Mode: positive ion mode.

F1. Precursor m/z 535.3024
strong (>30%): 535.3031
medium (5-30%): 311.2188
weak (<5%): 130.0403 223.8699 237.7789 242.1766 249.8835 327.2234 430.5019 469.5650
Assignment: Unassigned. It comes off at 8.0 min.

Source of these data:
Organism or sample type: Homo sapiens
Acquired on: Q Exactive
Preparation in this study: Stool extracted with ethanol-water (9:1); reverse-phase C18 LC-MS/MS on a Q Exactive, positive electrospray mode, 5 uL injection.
This injection: extract: ethanol-water (9:1); material: stool; treatment: sleep restriction/sleep loss; method: C18 reverse phase, positive mode, Q Exactive; time: visit 2
Data set: ONR Primary - Stool
Tags: metabolomics, GNPS, Humans, Sleep
MassIVE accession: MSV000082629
